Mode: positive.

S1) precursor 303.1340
Dominant (> 60 %): 285.1237 [C16H17N2O3+ (H2O lost)] / 303.1345 [C16H19N2O4+ (precursor)]
Major (25–60 %): 195.0919 [C13H11N2+]
Minor (5–25 %): 241.0974 [C14H13N2O2+ (C2H6O2 lost)]
Trace (≤ 5 %): 123.0555 / 207.0919 [C14H11N2+ (C2H8O4 lost)] / 213.1030 / 225.1033 / 237.1022 / 267.1136
Assignment: Composition C16H19N2O4+; not identified further. RT = 0.7 min.
Ranked candidates for C16H18N2O4 [M+H]+: Aspergillspin B, OCC(O)C(O)CC(O)c1nccc2c1[nH]c1ccccc12 (0.22) | none of these (0.78)

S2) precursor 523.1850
Dominant (> 60 %): 85.0286 [C4H5O2+] / 127.0391 [C6H7O3+] / 145.0498 [C6H9O4+]
Major (25–60 %): 97.0286 [C5H5O2+]
Minor (5–25 %): 69.0339 [C4H5O+] / 99.0443 [C5H7O2+] / 109.0284 [C6H5O2+] / 163.0605 [C6H11O5+] / 325.1143 [C12H21O10+]
Trace (≤ 5 %): 55.0183 / 57.0341 / 61.0290 / 71.0496 / 73.0287 / 81.0334 / 91.0393 / 154.0092 / 381.1180
Assignment: C22H35O12S+ fits the precursor and fragments; [M+H]+ of C22H34O12S. Structure not assigned. RT = 0.7 min

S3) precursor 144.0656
Dominant (> 60 %): 84.0447 [C4H6NO+ (C2H4O2 lost)]
Minor (5–25 %): 116.0708 [C5H10NO2+ (CO lost)] / 144.0658 [C6H10NO3+ (precursor)]
Trace (≤ 5 %): 56.0501 / 84.9599 / 98.0603 [C5H8NO+ (CH2O2 lost)] / 113.0294 / 126.0375
Assignment: Composition C6H10NO3+; not identified further. Class: Carboxylic acids and derivatives. RT = 0.9 min

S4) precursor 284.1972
Dominant (> 60 %): 266.1866 [C14H24N3O2+ (H2O lost)] / 284.1974 [C14H26N3O3+ (precursor)]
Major (25–60 %): 124.0871 [C6H10N3+] / 142.0977 [C6H12N3O+]
Minor (5–25 %): 81.0450 [C4H5N2+] / 95.0605 [C5H7N2+] / 107.0603 [C6H7N2+] / 125.0713 [C6H9N2O+] / 152.0569 / 248.1765 [C14H22N3O+ (2 H2O lost)] / 266.1443
Trace (≤ 5 %): 57.0869 / 105.0698 / 114.1358 / 193.0979 / 231.2655 / 239.1505 / 248.1306
Assignment: Ion C14H26N3O3+, likely [M+H]+ of C14H25N3O3; structure open. RT = 1.2 min.
Ranked candidates for C14H25N3O3 [M+H]+: CCCCCC(O)CC(=O)NC(CO)Cc1cnc[nH]1 (in silico) (0.07) | CCC(O)CCCCC(=O)NC(CO)Cc1cnc[nH]1 (in silico) (0.03) | O=C(CCCCCCCO)NC(CO)Cc1cnc[nH]1 (in silico) (0.03) | none of these (0.87)

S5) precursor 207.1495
Dominant (> 60 %): 190.1228 [C12H16NO+ (NH3 lost)]
Major (25–60 %): 72.0812 [C4H10N+] / 207.1494 [C12H19N2O+ (precursor)]
Minor (5–25 %): 91.0544 [C7H7+] / 120.0809 [C8H10N+ (C4H9NO lost)]
Trace (≤ 5 %): 85.0866 / 112.9269 / 115.9642 / 136.0757 / 148.0753
Assignment: Ion C12H19N2O+, likely [M+H]+ of C12H18N2O; structure open. Class: Benzene and substituted derivatives. RT = 1.3 min.
Ranked candidates for C12H18N2O [M+H]+: N-(4-aminobutyl)-2-phenylacetamide, NCCCCNC(=O)Cc1ccccc1 (in silico) (0.22) | none of these (0.78)

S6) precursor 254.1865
Dominant (> 60 %): 95.0605 [C5H7N2+] / 112.0871 [C5H10N3+] / 254.1867 [C13H24N3O2+ (precursor)]
Major (25–60 %): 236.1761 [C13H22N3O+ (H2O lost)]
Minor (5–25 %): 218.1656 [C13H20N3+ (2 H2O lost)]
Trace (≤ 5 %): 50.0718 / 118.0777 / 220.1138 / 236.1998
Assignment: Ion C13H24N3O2+, likely [M+H]+ of C13H23N3O2; structure open. RT = 1.4 min.
Ranked candidates for C13H23N3O2 [M+H]+: CCCCCC(O)CC(=O)NCCc1cnc[nH]1 (in silico) (0.14) | none of these (0.86)

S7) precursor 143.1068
Dominant (> 60 %): 71.0496 [C4H7O+ (C4H8O lost)] / 107.0857 [C8H11+ (2 H2O lost)] / 120.0238
Major (25–60 %): 79.0182 / 85.0650 [C5H9O+ (C3H6O lost)] / 97.1014 [C7H13+ (CH2O2 lost)] / 125.0963 [C8H13O+ (H2O lost)] / 143.1069 [C8H15O2+ (precursor)]
Minor (5–25 %): 55.0548 [C4H7+ (C4H8O2 lost)] / 69.0339 [C4H5O+ (C4H10O lost)] / 70.0130 / 73.0653 [C4H9O+ (C4H6O lost)] / 83.0858 [C6H11+ (C2H4O2 lost)] / 88.0233 / 100.1123 / 102.0132 / 114.1154 / 125.0235
Assignment: Composition C8H15O2+; not identified further. RT = 1.6 min

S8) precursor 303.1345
Dominant (> 60 %): 285.1237 [C16H17N2O3+ (H2O lost)] / 303.1342 [C16H19N2O4+ (precursor)]
Major (25–60 %): 195.0918 [C13H11N2+]
Minor (5–25 %): 241.0962
Trace (≤ 5 %): 84.9465 / 168.0548 / 207.0916 [C14H11N2+ (C2H8O4 lost)] / 224.0940
Assignment: Composition C16H19N2O4+; not identified further. RT = 2.9 min.
Ranked candidates for C16H18N2O4 [M+H]+: Aspergillspin B, OCC(O)C(O)CC(O)c1nccc2c1[nH]c1ccccc12 (0.39) | none of these (0.61)

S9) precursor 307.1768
Dominant (> 60 %): 177.0549 [C10H9O3+] / 307.1768 [C15H23N4O3+ (precursor)]
Minor (5–25 %): 114.1028 [C5H12N3+] / 115.0866 / 145.0287 [C9H5O2+] / 247.1444 / 248.1287 / 290.1499
Trace (≤ 5 %): 72.0811 [C4H10N+] / 124.0867 / 130.0651 / 131.1292 [C5H15N4+] / 175.0866 / 184.0065 / 204.0438 / 261.0883
Assignment: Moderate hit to Feruloyl agmatine, C(=CC(=O)NCCCCN=C(N)N)c1ccc(O)c(OC)c1; C15H22N4O3 as [M+H]+. The formula is firmer than the structure. RT = 3.7 min

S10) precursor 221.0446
Dominant (> 60 %): 121.0287 [C7H5O2+]
Major (25–60 %): 95.0493 / 123.0444 [C7H7O2+ (C4H2O3 lost)] / 174.9850 / 192.0423 [C10H8O4+•] / 221.0453 [C11H9O5+ (precursor)]
Minor (5–25 %): 71.0132 [C3H3O2+] / 79.0548 / 87.0081 [C3H3O3+] / 91.0546 [C7H7+] / 119.0496 [C8H7O+] / 137.0603 [C8H9O2+ (C3O3 lost)] / 147.0446 [C9H7O2+ (C2H2O3 lost)] / 156.8676 / 165.0550 [C9H9O3+ (C2O2 lost)] / 175.0395 [C10H7O3+ (CH2O2 lost)] / 193.0495 [C10H9O4+ (CO lost)] / 198.0008
Assignment: Composition C11H9O5+; not identified further. RT = 3.8 min

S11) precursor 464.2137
Dominant (> 60 %): 85.0286 [C4H5O2+] / 145.0498 [C6H9O4+]
Major (25–60 %): 127.0392 [C6H7O3+]
Minor (5–25 %): 61.0290 [C2H5O2+] / 69.0339 [C4H5O+] / 91.0391 [C3H7O3+] / 97.0286 [C5H5O2+] / 99.0442 [C5H7O2+] / 109.0285 [C6H5O2+] / 163.0602 [C6H11O5+]
Trace (≤ 5 %): 57.0341 / 73.0286 / 81.0341 / 105.0702 / 182.0723 / 213.0885 / 263.8807 / 285.1346 [C14H21O6+]
Assignment: Ion C20H34NO11+, likely [M+NH4]+ of C20H30O11; structure open. Class: Organooxygen compounds. RT = 3.9 min.
Ranked candidates for C20H30O11 [M+NH4]+: OCC1OC(OCC2OC(OCCc3ccccc3)C(O)C(O)C2O)C(O)C(O)C1O (0.13) | Phenethyl sophoroside, OCC1OC(OC2C(OCCc3ccccc3)OC(CO)C(O)C2O)C(O)C(O)C1O (0.07) | none of these (0.80)

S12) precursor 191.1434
Dominant (> 60 %): 133.1014 [C10H13+ (C3H6O lost)] / 173.1328 [C13H17+ (H2O lost)] / 191.1434 [C13H19O+ (precursor)]
Major (25–60 %): 105.0700 [C8H9+ (C5H10O lost)] / 109.1015 [C8H13+ (C5H6O lost)] / 131.0857 [C10H11+ (C3H8O lost)] / 149.1328 [C11H17+ (C2H2O lost)] / 167.9772
Minor (5–25 %): 105.9633 / 107.0856 [C8H11+ (C5H8O lost)] / 116.9662 / 119.0856 [C9H11+ (C4H8O lost)] / 121.1015 [C9H13+ (C4H6O lost)] / 135.0812 [C9H11O+ (C4H8 lost)] / 139.9824 / 145.1013 [C11H13+ (C2H6O lost)] / 147.1167 [C11H15+ (C2H4O lost)] / 149.0964 [C10H13O+ (C3H6 lost)]
Assignment: Composition C13H19O+; not identified further. RT = 4.4 min

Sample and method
Instrument: Q Exactive
Study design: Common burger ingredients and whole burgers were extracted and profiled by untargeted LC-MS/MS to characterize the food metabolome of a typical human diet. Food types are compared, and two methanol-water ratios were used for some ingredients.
This injection: method: reverse phase C18, positive ESI, Q Exactive; material: Ketchup; extract: methanol-water 1:1
Project: Burger ingredients common human diet
Tags: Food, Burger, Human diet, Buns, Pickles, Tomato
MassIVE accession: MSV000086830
